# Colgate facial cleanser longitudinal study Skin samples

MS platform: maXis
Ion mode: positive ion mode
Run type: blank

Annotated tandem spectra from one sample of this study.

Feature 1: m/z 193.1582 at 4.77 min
91.055,349(C7H7+ loss of C6H14O) 107.089,318 135.046,211 135.115,1000(C10H15+ loss of C3H6O) 159.117,226(C12H15+ loss of CH6O) 161.063,287 175.153,215 193.159,510(precursor)
-> Ion C13H21O+, likely [M+H]+ of C13H20O; structure open. Confidence 0.95.
Candidates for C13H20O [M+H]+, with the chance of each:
0.27 Ionone, CC(=O)C=CC1C(C)=CCCC1(C)C
0.14 pseudoionone, CC(=O)C=CC=C(C)CCC=C(C)C
0.12 gamma-ionone, C=C1CCCC(C)(C)C1C=CC(C)=O
0.47 not listed

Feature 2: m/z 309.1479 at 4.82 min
99.043,14(C5H7O2+) 107.048,29(C7H7O+) 123.042,17 131.048,20(C9H7O+ loss of C11H14O2) 137.060,47(C8H9O2+ loss of C12H12O) 147.044,23(C9H7O2+ loss of C11H14O) 157.065,19(C11H9O+ loss of C9H12O2) 158.070,13 161.058,27(C10H9O2+ loss of C10H12O) 162.066,131 163.078,22 170.076,17 179.070,13(C10H11O3+ loss of C10H10) 185.097,26(C13H13O+ loss of C7H8O2) 193.119,18 203.110,12 207.078,21 216.112,15 229.086,45(C14H13O3+ loss of C6H8) 235.074,70(C16H11O2+ loss of C4H10O) 236.078,13 238.057,13 249.086,17 249.125,26(C18H17O+ loss of C2H4O2) 252.079,25 253.086,16(C16H13O3+ loss of C4H8) 255.102,19(C16H15O3+ loss of C4H6) 267.102,51(C17H15O3+ loss of C3H6) 268.104,16 275.195,17 277.121,51(C19H17O2+ loss of CH4O) 278.121,13 289.174,13 291.188,17 294.124,16 309.148,1000(precursor)
-> Ion formula C20H21O3+; adduct and structure open. Confidence 0.95.

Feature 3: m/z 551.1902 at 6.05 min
105.031,205 143.105,43(C8H15O2+) 149.060,1000(C9H9O2+) 150.060,64 184.069,30 191.140,33 193.085,648(C11H13O3+) 194.093,100 203.142,31 211.134,34 231.166,35 337.217,43 341.102,178(C19H17O6+) 342.110,74 375.221,41 385.150,42(C18H25O9+ loss of C12H6O) 530.367,40 531.340,50 548.413,31 549.329,83 549.366,46
-> Ion C30H31O10+, likely [M+H]+ of C30H30O10; structure open. Class: Benzene and substituted derivatives. Confidence 0.93.
Candidates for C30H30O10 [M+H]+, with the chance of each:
0.22 O=C(OCCOCCOC(=O)c1ccccc1C(=O)OCCOCCOC(=O)c1ccccc1)c1ccccc1 (in silico)
0.78 not listed

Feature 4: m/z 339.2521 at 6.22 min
91.052,58 99.080,73(C6H11O+) 105.035,53 107.084,124 114.095,55 123.114,127 133.101,80(C10H13+) 135.120,42 151.107,53 163.148,50(C12H19+ loss of C8H16O4) 165.095,50 175.154,50 193.117,49 193.160,48 227.142,69 231.208,148 243.210,45(C18H27+ loss of C2H8O4) 249.220,57(C17H29O+ loss of C3H6O3) 249.279,59 253.015,64 261.225,43 263.234,111 266.188,66 277.216,712(C18H29O2+ loss of C2H6O2) 278.223,233 303.233,49(C20H31O2+ loss of 2 H2O) 303.278,58 313.036,57 317.171,59 320.719,54 321.243,1000(C20H33O3+ loss of H2O) 322.244,105 323.242,70 336.765,60 337.111,45 337.230,102
-> Ion formula C20H35O4+; adduct and structure open. Confidence 0.99.

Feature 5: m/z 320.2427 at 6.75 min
89.022,206(C3H5O3+) 145.086,1000(C7H13O3+ loss of C9H21NO2) 146.089,154 184.090,40 191.146,61 201.147,287(C11H21O3+ loss of C5H13NO2) 202.151,49 219.160,64(C11H23O4+ loss of C5H11NO) 222.144,66 223.159,46 229.145,159 247.143,191 279.235,60 303.217,687(C16H31O5+ loss of NH3) 304.216,74
-> Ion C16H34NO5+, likely [M+NH4]+ of C16H30O5; structure open. Confidence 0.97.

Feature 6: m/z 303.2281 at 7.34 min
95.085,117(C7H11+) 109.060,128 111.078,213(C5H12NaO+ loss of C13H20O) 123.116,157(C9H15+ loss of C9H17NaO2) 145.083,85 149.134,131 151.070,120 175.147,315 189.162,163 195.098,128 199.145,155 219.207,149 227.199,198(C14H27O2+ loss of C4H5Na) 237.218,245(C14H30NaO+ loss of C4H2O) 238.215,192 259.240,1000 260.867,52 265.149,117 283.264,426 284.275,195 303.227,726(precursor)
-> Ion formula C18H32NaO2+; adduct and structure open. Another ion of the same compound would help confirm this. Confidence 0.94.

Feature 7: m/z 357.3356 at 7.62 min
86.108,143 95.089,260 97.061,240 97.100,526(C7H13+) 100.074,136 123.116,296(C9H15+) 125.132,151(C9H17+) 127.150,160 137.131,127(C10H17+) 139.113,419(C9H15O+) 143.099,149 149.135,249 153.124,290 156.138,125 167.141,323 177.158,174 181.153,183 185.154,238(C11H21O2+ loss of C11H24O) 185.181,132 189.164,160(C14H21+ loss of C8H24O3) 191.179,218(C14H23+ loss of C8H22O3) 195.175,367(C13H23O+ loss of C9H22O2) 199.170,207(C12H23O2+ loss of C10H22O) 213.187,194 219.220,183 237.216,379 241.216,461(C15H29O2+ loss of C7H16O) 247.243,136 251.234,260 257.263,138 269.247,167(C17H33O2+ loss of C5H12O) 303.310,205 321.317,773(C22H41O+ loss of 2 H2O) 322.323,612 339.326,1000(C22H43O2+ loss of H2O) 340.332,185
-> Ion formula C22H45O3+; adduct and structure open. Class: Fatty Acyls. Confidence 0.96.

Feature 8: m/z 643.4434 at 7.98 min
109.103,172 125.096,182(C8H13O+) 143.068,144 153.132,191 171.104,248(C7H12FN4+) 195.124,159 197.132,156(C15H17+) 199.094,767 209.118,163 213.109,141 227.124,837 229.158,246 257.151,148 291.234,144(C16H32FO3+) 307.151,144 317.171,418 321.164,219 343.221,219 369.189,628(C20H25N4O3+) 369.229,169 370.194,309 387.207,1000 388.197,250 425.386,144 435.367,196 437.359,231 455.351,389 469.353,237 470.375,178 483.367,780 484.426,141 625.435,367(C34H54FN8O2+ loss of H2O) 625.483,141 627.442,165 641.403,204 641.445,241
-> Best formula C34H55FN8O3 as [M+H]+; not identified further.
